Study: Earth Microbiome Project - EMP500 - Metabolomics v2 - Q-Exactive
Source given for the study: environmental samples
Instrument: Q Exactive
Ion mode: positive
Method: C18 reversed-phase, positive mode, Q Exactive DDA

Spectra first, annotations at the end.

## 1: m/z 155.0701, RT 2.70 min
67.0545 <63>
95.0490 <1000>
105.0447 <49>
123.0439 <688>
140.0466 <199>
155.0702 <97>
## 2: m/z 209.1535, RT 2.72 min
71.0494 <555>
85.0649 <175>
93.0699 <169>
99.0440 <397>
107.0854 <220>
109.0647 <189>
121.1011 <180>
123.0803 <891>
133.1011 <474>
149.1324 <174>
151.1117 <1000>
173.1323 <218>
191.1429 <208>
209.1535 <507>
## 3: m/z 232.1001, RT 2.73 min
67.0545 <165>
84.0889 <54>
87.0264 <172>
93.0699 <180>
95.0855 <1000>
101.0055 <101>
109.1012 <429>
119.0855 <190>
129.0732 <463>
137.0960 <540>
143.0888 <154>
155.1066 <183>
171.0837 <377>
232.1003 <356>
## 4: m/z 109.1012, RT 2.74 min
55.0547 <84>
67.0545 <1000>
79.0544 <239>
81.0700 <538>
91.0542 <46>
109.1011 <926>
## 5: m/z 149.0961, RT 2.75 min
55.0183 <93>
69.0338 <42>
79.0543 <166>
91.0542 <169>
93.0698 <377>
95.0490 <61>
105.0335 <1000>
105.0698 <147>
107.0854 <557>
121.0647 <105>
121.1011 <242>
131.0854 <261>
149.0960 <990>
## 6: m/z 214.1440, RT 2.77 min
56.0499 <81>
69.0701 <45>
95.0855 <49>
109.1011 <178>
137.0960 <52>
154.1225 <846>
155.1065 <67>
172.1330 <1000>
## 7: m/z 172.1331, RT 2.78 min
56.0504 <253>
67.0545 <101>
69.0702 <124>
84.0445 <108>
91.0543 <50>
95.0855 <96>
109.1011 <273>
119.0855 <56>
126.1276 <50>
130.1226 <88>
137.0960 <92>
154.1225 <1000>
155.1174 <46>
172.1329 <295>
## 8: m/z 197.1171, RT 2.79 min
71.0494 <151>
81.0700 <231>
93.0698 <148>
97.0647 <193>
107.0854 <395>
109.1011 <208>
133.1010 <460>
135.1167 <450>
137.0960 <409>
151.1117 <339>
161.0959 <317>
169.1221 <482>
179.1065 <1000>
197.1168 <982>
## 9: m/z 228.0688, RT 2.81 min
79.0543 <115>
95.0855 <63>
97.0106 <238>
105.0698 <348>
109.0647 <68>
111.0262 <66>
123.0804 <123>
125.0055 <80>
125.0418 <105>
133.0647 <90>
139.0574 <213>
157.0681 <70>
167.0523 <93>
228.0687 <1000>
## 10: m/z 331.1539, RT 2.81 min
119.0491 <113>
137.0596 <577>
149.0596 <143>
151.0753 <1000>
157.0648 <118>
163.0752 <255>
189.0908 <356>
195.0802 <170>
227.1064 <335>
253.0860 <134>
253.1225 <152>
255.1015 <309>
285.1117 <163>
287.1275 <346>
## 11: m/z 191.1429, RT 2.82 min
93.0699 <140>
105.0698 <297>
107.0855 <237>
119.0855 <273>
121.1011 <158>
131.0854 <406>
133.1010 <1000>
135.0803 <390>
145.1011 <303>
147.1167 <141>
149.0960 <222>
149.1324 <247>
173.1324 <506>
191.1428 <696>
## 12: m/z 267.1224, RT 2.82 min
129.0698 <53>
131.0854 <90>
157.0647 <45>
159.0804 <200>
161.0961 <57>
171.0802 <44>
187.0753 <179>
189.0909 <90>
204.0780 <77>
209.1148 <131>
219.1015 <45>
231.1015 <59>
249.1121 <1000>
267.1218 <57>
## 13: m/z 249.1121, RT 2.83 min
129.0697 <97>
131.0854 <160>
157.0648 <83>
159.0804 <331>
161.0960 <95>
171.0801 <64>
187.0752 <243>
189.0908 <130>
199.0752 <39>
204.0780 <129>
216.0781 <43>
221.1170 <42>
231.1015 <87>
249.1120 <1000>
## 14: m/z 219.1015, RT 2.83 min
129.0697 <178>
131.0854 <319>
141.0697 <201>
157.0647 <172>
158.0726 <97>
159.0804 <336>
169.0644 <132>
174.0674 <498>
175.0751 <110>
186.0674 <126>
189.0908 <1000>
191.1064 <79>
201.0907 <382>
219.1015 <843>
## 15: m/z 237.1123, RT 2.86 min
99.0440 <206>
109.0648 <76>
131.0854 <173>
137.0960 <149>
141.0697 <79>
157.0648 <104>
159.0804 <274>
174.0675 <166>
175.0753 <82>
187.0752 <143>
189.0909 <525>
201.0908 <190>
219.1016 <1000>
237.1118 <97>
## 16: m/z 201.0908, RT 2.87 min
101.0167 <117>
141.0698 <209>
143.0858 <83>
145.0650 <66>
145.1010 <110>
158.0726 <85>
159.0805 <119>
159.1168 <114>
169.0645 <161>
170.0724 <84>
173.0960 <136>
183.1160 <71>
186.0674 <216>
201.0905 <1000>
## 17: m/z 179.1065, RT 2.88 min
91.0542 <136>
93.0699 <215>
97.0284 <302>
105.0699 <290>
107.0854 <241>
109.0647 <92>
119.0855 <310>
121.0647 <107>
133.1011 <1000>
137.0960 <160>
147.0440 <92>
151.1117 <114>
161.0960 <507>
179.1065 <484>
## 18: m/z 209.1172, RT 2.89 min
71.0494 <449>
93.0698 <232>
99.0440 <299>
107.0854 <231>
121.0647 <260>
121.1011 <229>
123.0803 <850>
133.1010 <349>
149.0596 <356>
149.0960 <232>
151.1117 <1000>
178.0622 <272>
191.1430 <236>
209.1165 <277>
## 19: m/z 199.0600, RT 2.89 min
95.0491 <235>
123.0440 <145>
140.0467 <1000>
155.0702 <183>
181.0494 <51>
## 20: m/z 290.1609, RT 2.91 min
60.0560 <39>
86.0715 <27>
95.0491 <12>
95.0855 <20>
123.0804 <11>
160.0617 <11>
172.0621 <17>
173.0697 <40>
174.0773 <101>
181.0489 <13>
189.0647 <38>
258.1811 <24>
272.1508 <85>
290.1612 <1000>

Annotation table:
1 (155.0701): The ion is C8H11O3+. Possibly formed in the source.
Peak assignments: 67.0545 C5H7+ loss of C3H4O3; 95.0490 C6H7O+ loss of C2H4O2; 123.0439 C7H7O2+ loss of CH4O; 140.0466 C7H8O3+•; 155.0702 precursor
2 (209.1535): Ion C13H21O2+, likely [M+H]+ of C13H20O2; structure open.
Candidates for C13H20O2 [M+H]+, with the chance of each: CC(=O)C=CC12OC1(C)CCCC2(C)C 0.19; 3,5,5-trimethyl-4-(3-oxobutyl)cyclohex-2-en-1-one, CC(=O)CCC1C(C)=CC(=O)CC1(C)C 0.09; something else 0.72
Peak assignments: 71.0494 C4H7O+ loss of C9H14O; 85.0649 C5H9O+ loss of C8H12O; 93.0699 C7H9+ loss of C6H12O2; 99.0440 C5H7O2+ loss of C8H14; 107.0854 C8H11+ loss of C5H10O2; 109.0647 C7H9O+ loss of C6H12O; 121.1011 C9H13+ loss of C4H8O2; 123.0803 C8H11O+ loss of C5H10O; 133.1011 C10H13+ loss of C3H8O2; 149.1324 C11H17+ loss of C2H4O2; 151.1117 C10H15O+ loss of C3H6O; 173.1323 C13H17+ loss of 2 H2O; 191.1429 C13H19O+ loss of H2O; 209.1535 precursor
3 (232.1001): The ion is C10H18NO3S+.
Peak assignments: 67.0545 C5H7+ loss of C5H11NO3S; 87.0264 C4H7S+ loss of C6H11NO3; 93.0699 C7H9+ loss of C3H9NO3S; 95.0855 C7H11+ loss of C3H7NO3S; 101.0055 C4H5OS+ loss of C6H13NO2; 109.1012 C8H13+ loss of C2H5NO3S; 119.0855 C9H11+ loss of CH7NO3S; 129.0732 C7H13S+ loss of C3H5NO3; 137.0960 C9H13O+ loss of CH5NO2S; 143.0888 C8H15S+ loss of C2H3NO3; 155.1066 C9H15O2+ loss of CH3NOS; 171.0837 C9H15OS+ loss of CH3NO2; 232.1003 precursor
4 (109.1012): The ion is C8H13+.
Peak assignments: 55.0547 C4H7+ loss of C4H6; 67.0545 C5H7+ loss of C3H6; 79.0544 C6H7+ loss of C2H6; 81.0700 C6H9+ loss of C2H4; 109.1011 precursor
5 (149.0961): The ion is C10H13O+. Co-elutes with 11, which gives this ion as a fragment: possibly formed in the source.
Peak assignments: 55.0183 C3H3O+ loss of C7H10; 69.0338 C4H5O+ loss of C6H8; 79.0543 C6H7+ loss of C4H6O; 91.0542 C7H7+ loss of C3H6O; 93.0698 C7H9+ loss of C3H4O; 95.0490 C6H7O+ loss of C4H6; 105.0335 C7H5O+ loss of C3H8; 105.0698 C8H9+ loss of C2H4O; 107.0854 C8H11+ loss of C2H2O; 121.0647 C8H9O+ loss of C2H4; 121.1011 C9H13+ loss of CO; 131.0854 C10H11+ loss of H2O; 149.0960 precursor
6 (214.1440): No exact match. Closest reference: 1-Acetylpiperidine-4-carboxylic acid, CC(=O)N1CCC(C(=O)O)CC1 ([M+H]+ 172.0968), shifted by +42.0470 (+C3H6). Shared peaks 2, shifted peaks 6. So [M+H]+ of C11H19NO3. The scaffold is a hypothesis.
Peak assignments: 56.0499 C3H6N+ loss of C8H14O3; 95.0855 C7H11+ loss of C4H9NO3; 109.1011 C8H13+ loss of C3H7NO3; 137.0960 C9H13O+ loss of C2H7NO2; 154.1225 C9H16NO+ loss of C2H4O2; 172.1330 C9H18NO2+ loss of C2H2O
7 (172.1331): The ion is C9H18NO2+.
Peak assignments: 67.0545 C5H7+ loss of C4H11NO2; 69.0702 C5H9+ loss of C4H9NO2; 84.0445 C4H6NO+ loss of C5H12O; 91.0543 C7H7+ loss of C2H11NO2; 95.0855 C7H11+ loss of C2H7NO2; 109.1011 C8H13+ loss of CH5NO2; 119.0855 C9H11+ loss of 2 H2O + NH3; 126.1276 C8H16N+ loss of CH2O2; 130.1226 C7H16NO+ loss of C2H2O; 137.0960 C9H13O+ loss of H2O + NH3; 154.1225 C9H16NO+ loss of H2O; 172.1329 precursor
8 (197.1171): Formula C11H16O3, ion [M+H]+. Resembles Loliolide (CC1(C)CC(O)CC2(C)OC(=O)C=C12) but not peak for peak; possibly an isomer.
Peak assignments: 81.0700 C6H9+ loss of C5H8O3; 93.0698 C7H9+ loss of C4H8O3; 107.0854 C8H11+ loss of C3H6O3; 109.1011 C8H13+ loss of C3H4O3; 133.1010 C10H13+ loss of CH2O2 + H2O; 135.1167 C10H15+ loss of CH2O3; 137.0960 C9H13O+ loss of C2H4O2; 151.1117 C10H15O+ loss of CH2O2; 161.0959 C11H13O+ loss of 2 H2O; 169.1221 C10H17O2+ loss of CO; 179.1065 C11H15O2+ loss of H2O; 197.1168 precursor
9 (228.0688): Ion formula probably C10H14NO3S+.
Peak assignments: 79.0543 C6H7+ loss of C4H7NO3S; 95.0855 C7H11+ loss of C3H3NO3S; 97.0106 C5H5S+ loss of C5H9NO3; 105.0698 C8H9+ loss of C2H5NO3S; 109.0647 C7H9O+ loss of C3H5NO2S; 111.0262 C6H7S+ loss of C4H7NO3; 123.0804 C8H11O+ loss of C2H3NO2S; 125.0055 C6H5OS+ loss of C4H9NO2; 125.0418 C7H9S+ loss of C3H5NO3; 133.0647 C9H9O+ loss of CH5NO2S; 139.0574 C8H11S+ loss of C2H3NO3; 157.0681 C8H13OS+ loss of C2HNO2; 167.0523 C9H11OS+ loss of CH3NO2; 228.0687 precursor
10 (331.1539): The ion is C19H23O5+.
Peak assignments: 119.0491 C8H7O+; 137.0596 C8H9O2+ loss of C11H14O3; 149.0596 C9H9O2+ loss of C10H14O3; 151.0753 C9H11O2+ loss of C10H12O3; 157.0648 C11H9O+ loss of C8H14O4; 163.0752 C10H11O2+ loss of C9H12O3; 189.0908 C12H13O2+ loss of C7H10O3; 195.0802 C14H11O+ loss of C5H12O4; 227.1064 C15H15O2+ loss of C4H8O3; 253.0860 C16H13O3+ loss of C3H10O2; 253.1225 C17H17O2+ loss of C2H6O3; 255.1015 C16H15O3+ loss of C3H8O2; 285.1117 C17H17O4+ loss of C2H6O; 287.1275 C17H19O4+ loss of C2H4O
11 (191.1429): The ion is C13H19O+.
Peak assignments: 93.0699 C7H9+ loss of C6H10O; 105.0698 C8H9+ loss of C5H10O; 107.0855 C8H11+ loss of C5H8O; 119.0855 C9H11+ loss of C4H8O; 121.1011 C9H13+ loss of C4H6O; 131.0854 C10H11+ loss of C3H8O; 133.1010 C10H13+ loss of C3H6O; 135.0803 C9H11O+ loss of C4H8; 145.1011 C11H13+ loss of C2H6O; 147.1167 C11H15+ loss of C2H4O; 149.0960 C10H13O+ loss of C3H6; 149.1324 C11H17+ loss of C2H2O; 173.1324 C13H17+ loss of H2O; 191.1428 precursor
12 (267.1224): Ion C14H19O5+, likely [M+H]+ of C14H18O5; structure open.
Peak assignments: 129.0698 C10H9+ loss of C4H10O5; 131.0854 C10H11+ loss of C4H8O5; 157.0647 C11H9O+ loss of C3H10O4; 159.0804 C11H11O+ loss of C3H8O4; 161.0961 C11H13O+ loss of C3H6O4; 171.0802 C12H11O+ loss of C2H8O4; 187.0753 C12H11O2+ loss of C2H8O3; 189.0909 C12H13O2+ loss of C2H6O3; 219.1015 C13H15O3+ loss of CH4O2; 231.1015 C14H15O3+ loss of 2 H2O; 249.1121 C14H17O4+ loss of H2O; 267.1218 precursor
13 (249.1121): The ion is C14H17O4+.
Peak assignments: 129.0697 C10H9+ loss of C4H8O4; 131.0854 C10H11+ loss of C4H6O4; 157.0648 C11H9O+ loss of C3H8O3; 159.0804 C11H11O+ loss of C3H6O3; 161.0960 C11H13O+ loss of C3H4O3; 171.0801 C12H11O+ loss of C2H6O3; 187.0752 C12H11O2+ loss of C2H6O2; 189.0908 C12H13O2+ loss of C2H4O2; 199.0752 C13H11O2+ loss of CH6O2; 204.0780 C12H12O3+•; 216.0781 C13H12O3+•; 221.1170 C13H17O3+ loss of CO; 231.1015 C14H15O3+ loss of H2O; 249.1120 precursor
14 (219.1015): The ion is C13H15O3+.
Peak assignments: 129.0697 C10H9+ loss of C3H6O3; 131.0854 C10H11+ loss of C3H4O3; 141.0697 C11H9+ loss of C2H6O3; 157.0647 C11H9O+ loss of C2H6O2; 159.0804 C11H11O+ loss of C2H4O2; 169.0644 C12H9O+ loss of CH6O2; 174.0674 C11H10O2+•; 175.0751 C11H11O2+ loss of C2H4O; 186.0674 C12H10O2+•; 189.0908 C12H13O2+ loss of CH2O; 191.1064 C12H15O2+ loss of CO; 201.0907 C13H13O2+ loss of H2O; 219.1015 precursor
15 (237.1123): The ion is C13H17O4+.
Peak assignments: 99.0440 C5H7O2+ loss of C8H10O2; 109.0648 C7H9O+ loss of C6H8O3; 131.0854 C10H11+ loss of C3H6O4; 137.0960 C9H13O+ loss of C4H4O3; 141.0697 C11H9+ loss of C2H8O4; 157.0648 C11H9O+ loss of C2H8O3; 159.0804 C11H11O+ loss of C2H6O3; 174.0675 C11H10O2+•; 175.0753 C11H11O2+ loss of C2H6O2; 187.0752 C12H11O2+ loss of CH6O2; 189.0909 C12H13O2+ loss of CH4O2; 201.0908 C13H13O2+ loss of 2 H2O; 219.1016 C13H15O3+ loss of H2O; 237.1118 precursor
16 (201.0908): The ion is C13H13O2+.
Peak assignments: 141.0698 C11H9+ loss of C2H4O2; 143.0858 C11H11+ loss of C2H2O2; 145.0650 C10H9O+ loss of C3H4O; 145.1010 C11H13+ loss of C2O2; 158.0726 C11H10O+•; 159.0805 C11H11O+ loss of C2H2O; 169.0645 C12H9O+ loss of CH4O; 170.0724 C12H10O+•; 173.0960 C12H13O+ loss of CO; 186.0674 C12H10O2+•; 201.0905 precursor
17 (179.1065): Ion C11H15O2+, likely [M+H]+ of C11H14O2; structure open.
Candidates, with the chance of each: Loliolide, CC1(C)CC(O)CC2(C)OC(=O)C=C12 as [M+H-H2O]+ 0.19; 4a,7-dimethyl-6,8a-dihydro-5H-chromen-2-one, CC1=CC2OC(=O)C=CC2(C)CC1 as [M+H]+ 0.04; something else 0.77
Peak assignments: 91.0542 C7H7+ loss of C4H8O2; 93.0699 C7H9+ loss of C4H6O2; 97.0284 C5H5O2+ loss of C6H10; 105.0699 C8H9+ loss of C3H6O2; 107.0854 C8H11+ loss of C3H4O2; 109.0647 C7H9O+ loss of C4H6O; 119.0855 C9H11+ loss of C2H4O2; 121.0647 C8H9O+ loss of C3H6O; 133.1011 C10H13+ loss of CH2O2; 137.0960 C9H13O+ loss of C2H2O; 151.1117 C10H15O+ loss of CO; 161.0960 C11H13O+ loss of H2O; 179.1065 precursor
18 (209.1172): The ion is C12H17O3+.
Peak assignments: 71.0494 C4H7O+ loss of C8H10O2; 93.0698 C7H9+ loss of C5H8O3; 99.0440 C5H7O2+ loss of C7H10O; 107.0854 C8H11+ loss of C4H6O3; 121.0647 C8H9O+ loss of C4H8O2; 121.1011 C9H13+ loss of C3H4O3; 123.0803 C8H11O+ loss of C4H6O2; 133.1010 C10H13+ loss of C2H4O3; 149.0596 C9H9O2+ loss of C3H8O; 149.0960 C10H13O+ loss of C2H4O2; 151.1117 C10H15O+ loss of C2H2O2; 209.1165 precursor
19 (199.0600): Putatively Syringic acid (C9H10O5, [M+H]+): COc1cc(C(=O)O)cc(OC)c1O. Belongs to Benzenoids / Benzene and substituted derivatives.
Peak assignments: 95.0491 C6H7O+ loss of C3H4O4; 123.0440 C7H7O2+ loss of C2H4O3; 140.0467 C7H8O3+•; 155.0702 C8H11O3+ loss of CO2; 181.0494 C9H9O4+ loss of H2O
20 (290.1609): Ion C14H20N5O2+, likely [M+H]+ of C14H19N5O2; structure open.
Candidates for C14H19N5O2 [M+H]+, with the chance of each: CCCCCC(O)C(O)c1cnc2c3[nH]cnc3ncn12 (in silico) 0.21; something else 0.79
Peak assignments: 86.0715 C3H8N3+; 95.0491 C6H7O+ loss of C8H13N5O; 95.0855 C7H11+ loss of C7H9N5O2; 123.0804 C8H11O+ loss of C6H9N5O; 160.0617 C7H6N5+ loss of C7H14O2; 172.0621 C8H6N5+ loss of C6H14O2; 173.0697 C8H7N5+•; 174.0773 C8H8N5+ loss of C6H12O2; 272.1508 C14H18N5O+ loss of H2O; 290.1612 precursor
